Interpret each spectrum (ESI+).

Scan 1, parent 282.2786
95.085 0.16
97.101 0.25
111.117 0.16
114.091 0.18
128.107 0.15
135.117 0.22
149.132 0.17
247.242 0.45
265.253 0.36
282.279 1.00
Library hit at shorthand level: FA 18:1 amide | C18H35NO | [M+H]+. The chain is known only by its carbons and double bonds. Belongs to fatty acid amide. Eluted at 62.4 min.
Peak assignments: 95.085 = C7H11+; 97.101 = C7H13+; 111.117 = C8H15+; 114.091 = C6H12NO+; 128.107 = C7H14NO+; 135.117 = C10H15+; 149.132 = C11H17+; 247.242 = C18H31+ (H2O + NH3 lost); 265.253 = C18H33O+ (NH3 lost); 282.279 = C18H36NO+ precursor

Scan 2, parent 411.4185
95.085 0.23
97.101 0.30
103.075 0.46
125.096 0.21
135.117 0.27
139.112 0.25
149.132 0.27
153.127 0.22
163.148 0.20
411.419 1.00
C27H55O2+; most likely C27H54O2 as [M+H]+. No structure assigned. Class: Fatty Acyls. Eluted at 62.5 min.
Candidates for C27H54O2 [M+H]+, with the chance of each: Methyl hexacosanoate, CCCCCCCCCCCCCCCCCCCCCCCCCC(=O)OC: 0.33; 3-methylbutyl docosanoate, CCCCCCCCCCCCCCCCCCCCCC(=O)OCCC(C)C: 0.03; something else: 0.64
Peak assignments: 95.085 = C7H11+; 97.101 = C7H13+; 103.075 = C5H11O2+; 125.096 = C8H13O+; 135.117 = C10H15+; 139.112 = C9H15O+; 149.132 = C11H17+; 153.127 = C10H17O+; 163.148 = C12H19+; 411.419 = C27H55O2+ precursor

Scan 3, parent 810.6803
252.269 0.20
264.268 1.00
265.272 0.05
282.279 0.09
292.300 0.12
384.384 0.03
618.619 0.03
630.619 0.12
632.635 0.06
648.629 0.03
[M+H]+ of HexCer 18:1;O2/24:1, C48H91NO8 (rule-based lipid annotation). Eluted at 62.7 min.
Peak assignments: 252.269 = C17H34N+; 264.268 = C18H34N+; 282.279 = C18H36NO+; 292.300 = C20H38N+; 630.619 = C42H80NO2+; 632.635 = C42H82NO2+

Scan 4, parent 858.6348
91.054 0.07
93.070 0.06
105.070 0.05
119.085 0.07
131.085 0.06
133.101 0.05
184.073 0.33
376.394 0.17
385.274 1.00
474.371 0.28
Ion formula C51H89NO7P+; adduct and structure open. Class: Glycerophospholipids. Eluted at 62.9 min.
Peak assignments: 91.054 = C7H7+; 93.070 = C7H9+; 105.070 = C8H9+; 119.085 = C9H11+; 131.085 = C10H11+; 133.101 = C10H13+; 184.073 = C5H15NO4P+; 376.394 = C26H50N+; 385.274 = C25H37O3+; 474.371 = C26H53NO4P+

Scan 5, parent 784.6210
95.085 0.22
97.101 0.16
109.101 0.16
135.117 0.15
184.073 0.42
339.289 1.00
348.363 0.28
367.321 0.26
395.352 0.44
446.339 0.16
Lipid PE O-40:3 (C45H86NO7P, [M+H]+); chains and positions are not fixed. Eluted at 63.1 min.
Peak assignments: 95.085 = C7H11+; 97.101 = C7H13+; 109.101 = C8H13+; 135.117 = C10H15+; 184.073 = C5H15NO4P+; 339.289 = C21H39O3+; 348.363 = C24H46N+; 367.321 = C23H43O3+; 395.352 = C25H47O3+; 446.339 = C24H49NO4P+

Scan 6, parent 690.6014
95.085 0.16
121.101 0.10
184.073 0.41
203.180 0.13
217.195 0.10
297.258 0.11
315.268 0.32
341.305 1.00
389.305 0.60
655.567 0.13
[M+NH4]+ of DG 18:0_22:4, C43H76O5 (rule-based lipid annotation). Eluted at 63.2 min.
Peak assignments: 95.085 = C7H11+; 121.101 = C9H13+; 203.180 = C15H23+; 217.195 = C16H25+; 297.258 = C22H33+; 315.268 = C22H35O+; 341.305 = C21H41O3+; 389.305 = C25H41O3+; 655.567 = C43H75O4+ (H2O + NH3 lost)

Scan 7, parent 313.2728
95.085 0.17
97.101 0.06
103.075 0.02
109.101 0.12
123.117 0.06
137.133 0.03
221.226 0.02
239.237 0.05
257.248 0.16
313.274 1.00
Ion formula C19H37O3+; adduct and structure open. Class: Glycerolipids. Eluted at 63.4 min.
Peak assignments: 95.085 = C7H11+; 97.101 = C7H13+; 103.075 = C5H11O2+; 109.101 = C8H13+; 123.117 = C9H15+; 137.133 = C10H17+; 221.226 = C16H29+ (C3H8O3 lost); 239.237 = C16H31O+ (C3H6O2 lost); 257.248 = C16H33O2+ (C3H4O lost); 313.274 = C19H37O3+ precursor

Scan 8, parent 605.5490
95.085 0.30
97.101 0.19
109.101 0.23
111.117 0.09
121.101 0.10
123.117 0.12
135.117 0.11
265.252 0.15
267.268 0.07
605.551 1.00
C39H73O4+; most likely C39H74O5 as [M+H-H2O]+. No structure assigned. Class: Glycerolipids. Eluted at 63.5 min.
Peak assignments: 95.085 = C7H11+; 97.101 = C7H13+; 109.101 = C8H13+; 111.117 = C8H15+; 121.101 = C9H13+; 123.117 = C9H15+; 135.117 = C10H15+; 265.252 = C18H33O+; 267.268 = C18H35O+; 605.551 = C39H73O4+ precursor

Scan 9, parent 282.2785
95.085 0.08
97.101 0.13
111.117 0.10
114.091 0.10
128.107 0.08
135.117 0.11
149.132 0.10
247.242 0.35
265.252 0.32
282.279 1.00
C18H35NO, seen as [M+H]+: FA 18:1 amide. Belongs to fatty acid amide. Eluted at 63.5 min.
Peak assignments: 95.085 = C7H11+; 97.101 = C7H13+; 111.117 = C8H15+; 114.091 = C6H12NO+; 128.107 = C7H14NO+; 135.117 = C10H15+; 149.132 = C11H17+; 247.242 = C18H31+ (H2O + NH3 lost); 265.252 = C18H33O+ (NH3 lost); 282.279 = C18H36NO+ precursor

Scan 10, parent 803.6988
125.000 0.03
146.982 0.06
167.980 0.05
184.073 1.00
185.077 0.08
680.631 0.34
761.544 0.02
C46H96N2O6P+; most likely C46H95N2O6P as [M+H]+. No structure assigned. Class: Sphingolipids. Eluted at 63.7 min.
Peak assignments: 184.073 = C5H15NO4P+

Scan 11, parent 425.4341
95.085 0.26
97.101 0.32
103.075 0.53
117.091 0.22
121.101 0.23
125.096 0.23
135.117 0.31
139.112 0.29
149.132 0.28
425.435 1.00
Ion formula C28H57O2+; adduct and structure open. Eluted at 63.8 min.
Peak assignments: 95.085 = C7H11+; 97.101 = C7H13+; 103.075 = C5H11O2+; 117.091 = C6H13O2+; 121.101 = C9H13+; 125.096 = C8H13O+; 135.117 = C10H15+; 139.112 = C9H15O+; 149.132 = C11H17+; 425.435 = C28H57O2+ precursor

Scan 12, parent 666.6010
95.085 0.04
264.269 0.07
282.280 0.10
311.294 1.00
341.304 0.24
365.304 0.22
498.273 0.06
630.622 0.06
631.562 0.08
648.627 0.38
Fragments are those of a diacylglycerol. Mass fits DG 18:0_20:2, C41H76O5, as [M+NH4]+. Double-bond positions are not determined. Eluted at 63.9 min.
Peak assignments: 95.085 = C7H11+; 264.269 = C18H34N+; 282.280 = C18H36NO+; 311.294 = C20H39O2+; 341.304 = C21H41O3+; 365.304 = C23H41O3+

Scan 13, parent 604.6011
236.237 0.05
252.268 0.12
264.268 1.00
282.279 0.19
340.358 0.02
Head-group and chain ions give ceramide: Cer 18:1;O2/22:0, C40H79NO3, [M+H-H2O]+. Eluted at 63.9 min.
Peak assignments: 236.237 = C16H30N+; 252.268 = C17H34N+; 264.268 = C18H34N+; 282.279 = C18H36NO+

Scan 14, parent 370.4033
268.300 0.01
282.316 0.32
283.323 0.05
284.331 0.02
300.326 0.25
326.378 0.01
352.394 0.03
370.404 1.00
Ion formula C24H52NO+; adduct and structure open. Class: Organonitrogen compounds. Eluted at 64.0 min.
Peak assignments: 282.316 = C19H40N+ (C5H12O lost); 284.331 = C19H42N+ (C5H10O lost); 300.326 = C19H42NO+ (C5H10 lost); 352.394 = C24H50N+ (H2O lost); 370.404 = C24H52NO+ precursor

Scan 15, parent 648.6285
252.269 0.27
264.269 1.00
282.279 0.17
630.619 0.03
Lipid: Cer 18:1;O2/24:1 (C42H81NO3, [M+H]+). Eluted at 64.8 min.
Peak assignments: 252.269 = C17H34N+; 264.269 = C18H34N+; 282.279 = C18H36NO+

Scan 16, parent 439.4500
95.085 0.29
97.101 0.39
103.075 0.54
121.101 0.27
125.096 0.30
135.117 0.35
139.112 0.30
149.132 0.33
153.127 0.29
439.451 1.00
Ion formula C29H59O2+; adduct and structure open. Class: Fatty Acyls. Eluted at 64.9 min.
Peak assignments: 95.085 = C7H11+; 97.101 = C7H13+; 103.075 = C5H11O2+; 121.101 = C9H13+; 125.096 = C8H13O+; 135.117 = C10H15+; 139.112 = C9H15O+; 149.132 = C11H17+; 153.127 = C10H17O+; 439.451 = C29H59O2+ precursor

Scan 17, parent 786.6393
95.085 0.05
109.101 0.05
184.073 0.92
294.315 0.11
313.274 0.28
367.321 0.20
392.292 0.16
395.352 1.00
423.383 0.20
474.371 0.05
Ion formula C45H89NO7P+; adduct and structure open. Class: Glycerophospholipids. Eluted at 65.0 min.
Peak assignments: 95.085 = C7H11+; 109.101 = C8H13+; 184.073 = C5H15NO4P+; 294.315 = C20H40N+; 313.274 = C19H37O3+; 367.321 = C23H43O3+; 392.292 = C20H43NO4P+; 395.352 = C25H47O3+; 423.383 = C27H51O3+; 474.371 = C26H53NO4P+

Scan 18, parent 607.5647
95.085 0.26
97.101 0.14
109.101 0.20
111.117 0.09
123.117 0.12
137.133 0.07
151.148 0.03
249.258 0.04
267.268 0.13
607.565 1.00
Ion formula C39H75O4+; adduct and structure open. Class: Glycerolipids. Eluted at 65.2 min.
Peak assignments: 95.085 = C7H11+; 97.101 = C7H13+; 109.101 = C8H13+; 111.117 = C8H15+; 123.117 = C9H15+; 137.133 = C10H17+; 151.148 = C11H19+; 249.258 = C18H33+; 267.268 = C18H35O+; 607.565 = C39H75O4+ precursor

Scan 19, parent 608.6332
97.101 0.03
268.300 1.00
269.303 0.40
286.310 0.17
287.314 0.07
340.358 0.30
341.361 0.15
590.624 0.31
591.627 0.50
C40H82NO2+; most likely C40H81NO2 as [M+H]+. No structure assigned. Eluted at 65.5 min.
Candidates for C40H81NO2 [M+H]+, with the chance of each: N-[(2S,3R)-3-hydroxyoctadecan-2-yl]docosanamide, CCCCCCCCCCCCCCCCCCCCCC(=O)NC(C)C(O)CCCCCCCCCCCCCCC: 0.22; CCCCCCCCCCCCCCCCCCCCCC(=O)NC(CO)CCCCCCCCCCCCCCCC (in silico): 0.03; something else: 0.75
Peak assignments: 268.300 = C18H38N+; 286.310 = C18H40NO+; 340.358 = C22H46NO+; 590.624 = C40H80NO+ (H2O lost)

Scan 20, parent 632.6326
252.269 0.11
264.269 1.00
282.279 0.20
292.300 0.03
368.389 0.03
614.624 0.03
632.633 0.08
Cer 18:1;O2/24:0, C42H83NO3, [M+H-H2O]+; ceramide by its class-specific fragments. Double-bond positions are not determined. Eluted at 65.6 min.
Peak assignments: 252.269 = C17H34N+; 264.269 = C18H34N+; 282.279 = C18H36NO+; 632.633 = C42H82NO2+ precursor

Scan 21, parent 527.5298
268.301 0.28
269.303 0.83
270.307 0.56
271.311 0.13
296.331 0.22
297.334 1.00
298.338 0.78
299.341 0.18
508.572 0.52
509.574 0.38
No confident match or formula. Eluted at 66.0 min.

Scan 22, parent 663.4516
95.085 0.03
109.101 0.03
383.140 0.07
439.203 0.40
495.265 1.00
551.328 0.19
C42H63O4P, seen as [M+H]+. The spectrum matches Tris(2,4-di-tert-butylphenyl)phosphate, CC(C)(C)c1ccc(OP(=O)(Oc2ccc(C(C)(C)C)cc2C(C)(C)C)Oc2ccc(C(C)(C)C)cc2C(C)(C)C)c(C(C)(C)C)c1 (MSI level 2). Class: Organic acids and derivatives / Organic phosphoric acids and derivatives. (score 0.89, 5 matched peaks). Eluted at 66.4 min.
Peak assignments: 383.140 = C22H24O4P+; 439.203 = C26H32O4P+; 495.265 = C30H40O4P+; 551.328 = C34H48O4P+

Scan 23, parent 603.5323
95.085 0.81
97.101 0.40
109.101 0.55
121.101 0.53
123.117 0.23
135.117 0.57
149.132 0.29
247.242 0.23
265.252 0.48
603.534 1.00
C39H71O4+; most likely C39H72O5 as [M+H-H2O]+. No structure assigned. Class: Glycerolipids. Eluted at 66.8 min.
Peak assignments: 95.085 = C7H11+; 97.101 = C7H13+; 109.101 = C8H13+; 121.101 = C9H13+; 123.117 = C9H15+; 135.117 = C10H15+; 149.132 = C11H17+; 247.242 = C18H31+; 265.252 = C18H33O+; 603.534 = C39H71O4+ precursor

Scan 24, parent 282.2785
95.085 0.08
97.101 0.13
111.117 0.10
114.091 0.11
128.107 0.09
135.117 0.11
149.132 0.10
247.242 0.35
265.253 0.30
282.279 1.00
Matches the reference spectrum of FA 18:1 amide: C18H35NO, ion [M+H]+. The chain is known only by its carbons and double bonds. (fatty acid amide). Eluted at 67.7 min.
Peak assignments: 95.085 = C7H11+; 97.101 = C7H13+; 111.117 = C8H15+; 114.091 = C6H12NO+; 128.107 = C7H14NO+; 135.117 = C10H15+; 149.132 = C11H17+; 247.242 = C18H31+ (H2O + NH3 lost); 265.253 = C18H33O+ (NH3 lost); 282.279 = C18H36NO+ precursor

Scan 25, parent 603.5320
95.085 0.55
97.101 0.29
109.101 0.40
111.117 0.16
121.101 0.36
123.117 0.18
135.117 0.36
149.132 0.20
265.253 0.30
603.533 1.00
C39H71O4+; most likely C39H72O5 as [M+H-H2O]+. No structure assigned. Class: Glycerolipids. Eluted at 67.8 min.
Peak assignments: 95.085 = C7H11+; 97.101 = C7H13+; 109.101 = C8H13+; 111.117 = C8H15+; 121.101 = C9H13+; 123.117 = C9H15+; 135.117 = C10H15+; 149.132 = C11H17+; 265.253 = C18H33O+; 603.533 = C39H71O4+ precursor

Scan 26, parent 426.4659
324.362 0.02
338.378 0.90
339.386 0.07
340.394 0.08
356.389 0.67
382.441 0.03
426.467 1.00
Ion formula C28H60NO+; adduct and structure open. Class: Organonitrogen compounds. Eluted at 68.2 min.
Peak assignments: 338.378 = C23H48N+ (C5H12O lost); 340.394 = C23H50N+ (C5H10O lost); 356.389 = C23H50NO+ (C5H10 lost); 426.467 = C28H60NO+ precursor

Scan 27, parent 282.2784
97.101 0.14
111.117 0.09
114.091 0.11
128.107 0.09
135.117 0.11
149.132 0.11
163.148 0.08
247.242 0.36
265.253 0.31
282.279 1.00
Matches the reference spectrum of FA 18:1 amide: C18H35NO, ion [M+H]+. (fatty acid amide). Eluted at 68.8 min.
Peak assignments: 97.101 = C7H13+; 111.117 = C8H15+; 114.091 = C6H12NO+; 128.107 = C7H14NO+; 135.117 = C10H15+; 149.132 = C11H17+; 247.242 = C18H31+ (H2O + NH3 lost); 265.253 = C18H33O+ (NH3 lost); 282.279 = C18H36NO+ precursor

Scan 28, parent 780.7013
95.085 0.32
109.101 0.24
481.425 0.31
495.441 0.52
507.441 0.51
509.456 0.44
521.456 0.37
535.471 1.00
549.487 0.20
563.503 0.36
C48H94NO6+; most likely C48H90O6 as [M+NH4]+. No structure assigned. Class: Glycerolipids. Eluted at 69.1 min.
Peak assignments: 95.085 = C7H11+; 109.101 = C8H13+; 481.425 = C30H57O4+; 495.441 = C31H59O4+; 507.441 = C32H59O4+; 509.456 = C32H61O4+; 521.456 = C33H61O4+; 535.471 = C34H63O4+; 549.487 = C35H65O4+; 563.503 = C36H67O4+

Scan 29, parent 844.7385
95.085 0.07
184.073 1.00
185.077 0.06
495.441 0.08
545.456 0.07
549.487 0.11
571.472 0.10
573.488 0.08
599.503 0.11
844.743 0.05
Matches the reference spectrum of TG 50:4: C53H94O6, ion [M+NH4]+. Class: triacylglycerol. Eluted at 69.3 min.
Peak assignments: 95.085 = C7H11+; 184.073 = C9H12O4+•; 545.456 = C35H61O4+; 549.487 = C35H65O4+; 571.472 = C37H63O4+; 573.488 = C37H65O4+; 599.503 = C39H67O4+; 844.743 = C53H98NO6+ precursor

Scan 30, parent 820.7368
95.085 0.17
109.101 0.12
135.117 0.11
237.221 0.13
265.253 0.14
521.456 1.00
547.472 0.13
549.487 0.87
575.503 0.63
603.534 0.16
Lipid: TG 48:2 (C51H94O6, [M+NH4]+). Only the total of carbons and double bonds is known. Eluted at 69.5 min.
Peak assignments: 95.085 = C7H11+; 109.101 = C8H13+; 135.117 = C10H15+; 237.221 = C16H29O+; 265.253 = C18H33O+; 521.456 = C33H61O4+; 547.472 = C35H63O4+; 549.487 = C35H65O4+; 575.503 = C37H67O4+; 603.534 = C39H71O4+

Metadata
Organism or sample type: Homo sapiens
Mass spectrometer: LTQ Orbitrap Velos
This injection: material: Calu-3 2B4 cells; time: 12 hours; method: lipidomics, positive mode; treatment: MERS-CoV expressing RFP infection
Project: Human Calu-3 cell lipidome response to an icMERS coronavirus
